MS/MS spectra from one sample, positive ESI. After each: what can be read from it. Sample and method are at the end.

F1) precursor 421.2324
131.0034	6
146.9808	45	C2H5NaO4P+
149.0086	8
167.0235	9
203.0452	11
221.0556	24
321.1436	77	C12H27NaO6P+
322.1428	5
365.0979	5
419.1828	52
421.2330	100	C18H39NaO7P+ (precursor)
Best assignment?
[M+Na]+ of C18H39O7P: Tri(butoxyethyl)phosphate, CCCCOCCOP(=O)(OCCOCCCC)OCCOCCCC. Class: Organic phosphoric acids and derivatives. (p = 0.91). RT = 7.3 min.
Candidates for C18H39O7P [M+Na]+, with the chance of each: Tri(butoxyethyl)phosphate, CCCCOCCOP(=O)(OCCOCCCC)OCCOCCCC: 0.91 | not listed: 0.09

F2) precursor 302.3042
102.0935	4
106.0861	6
131.0035	5
149.0075	4
167.0204	4
284.2947	15	C18H38NO+
285.2997	4
302.3052	100	C18H40NO2+ (precursor)
Annotation?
Ion formula C18H40NO2+; adduct and structure open. (p = 1.00). RT = 6.5 min

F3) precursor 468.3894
89.0608	44
133.0849	100
134.0855	16
177.1105	29
283.1730	70	C12H27O7+
Best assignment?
Ion C24H54NO7+, likely [M+NH4]+ of C24H50O7; structure open. Class: Organooxygen compounds. (p = 0.99). RT = 7.8 min.
Candidates for C24H50O7 [M+NH4]+, with the chance of each: Hexaethylene glycol monododecyl ether, CCCCCCCCCCCCOCCOCCOCCOCCOCCOCCO: 0.46 | not listed: 0.54

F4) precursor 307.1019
81.0332	11	C5H5O+
85.0289	14	C4H5O2+
97.0294	9
99.0429	5	C5H7O2+
109.0280	75	C6H5O2+
110.0333	7
115.0387	7	C5H7O3+
127.0384	100	C6H7O3+
128.0435	10
130.0509	5
145.0434	8
169.0524	5
Annotation?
Ion formula C12H19O9+; adduct and structure open. (p = 0.98). RT = 0.4 min

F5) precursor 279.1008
105.0329	6	C7H5O+
145.0266	5
152.0613	14	C12H8+•
165.0672	11
166.0763	10
167.0852	100	C13H11+
168.0886	12
176.0598	3
177.0690	30	C14H9+
178.0760	44	C14H10+•
179.0851	31	C14H11+
180.0871	2
194.0729	11	C14H10O+•
195.0794	68	C14H11O+
196.0840	9
205.0730	21
223.0739	33	C15H11O2+
224.0790	8
233.0567	4
Annotation?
Ion formula C18H15O3+; adduct and structure open. (p = 1.00). RT = 7.0 min.
Candidates for C18H14O3 [M+H]+, with the chance of each: 2-ethoxy-3-phenylnaphthalene-1,4-dione, CCOC1=C(c2ccccc2)C(=O)c2ccccc2C1=O: 0.29 | not listed: 0.71

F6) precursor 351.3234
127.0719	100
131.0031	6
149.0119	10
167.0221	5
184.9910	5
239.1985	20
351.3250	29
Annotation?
No confident match or formula. RT = 6.7 min

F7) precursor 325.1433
105.0339	4	C7H5O+
129.0700	7	C10H9+
145.0296	4
152.0634	4
165.0725	8
166.0758	8
167.0855	100	C13H11+
168.0899	12
177.0705	21
178.0764	28	C14H10+•
179.0851	53	C14H11+
180.0907	4
192.0940	4
194.0707	17	C14H10O+•
195.0788	81	C14H11O+
196.0837	11
205.0675	46
206.0664	11
223.0744	100	C15H11O2+
224.0755	9
233.0576	39
234.0613	5
251.0698	8	C16H11O3+
251.1062	15	C17H15O2+
Identity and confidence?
Ion C20H21O4+, likely [M+H]+ of C20H20O4; structure open. (p = 0.96). RT = 7.1 min.
Candidates for C20H20O4 [M+H]+, with the chance of each: diethyl (E)-2,3-diphenylbut-2-enedioate, CCOC(=O)C(=C(C(=O)OCC)c1ccccc1)c1ccccc1: 0.34 | not listed: 0.66

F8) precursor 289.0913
81.0333	8	C5H5O+
85.0284	7	C4H5O2+
97.0255	3
99.0437	11	C5H7O2+
109.0272	48	C6H5O2+
110.0343	3
111.0433	3
127.0382	100	C6H7O3+
128.0419	8
151.0388	2
153.0551	2
163.0368	4
199.0611	3
What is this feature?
Ion formula C12H17O8+; adduct and structure open. (p = 1.00). RT = 0.3 min

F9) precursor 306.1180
81.0336	8	C5H5O+
97.0275	10	C5H5O2+
99.0435	6	C5H7O2+
109.0281	100	C6H5O2+
110.0288	5
127.0385	40	C6H7O3+
Best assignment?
Ion C12H20NO8+, likely [M+NH4]+ of C12H16O8; structure open. (p = 0.98). RT = 0.5 min.
Candidates for C12H16O8 [M+NH4]+, with the chance of each: O=Cc1ccc(COC2OC(CO)C(O)C(O)C2O)o1: 0.23 | OCc1ccc(C2OCC3OC(O)C(O)C(O)C3O2)o1 (in silico): 0.08 | not listed: 0.69

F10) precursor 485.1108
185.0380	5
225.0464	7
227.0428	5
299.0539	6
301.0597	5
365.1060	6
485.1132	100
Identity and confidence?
Ion formula C23H21F3N2NaO3S+; adduct and structure open. Another ion of the same compound would help confirm this. (p = 0.90). RT = 8.3 min

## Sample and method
Source given for the study: food metagenome
MS platform: maXis
Study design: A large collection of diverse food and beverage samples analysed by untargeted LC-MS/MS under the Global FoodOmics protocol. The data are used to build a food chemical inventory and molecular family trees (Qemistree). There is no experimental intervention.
Method: dilution 1x
Material: 20% ABV
Dataset: GFOP - subsets - Qemistree
Accession: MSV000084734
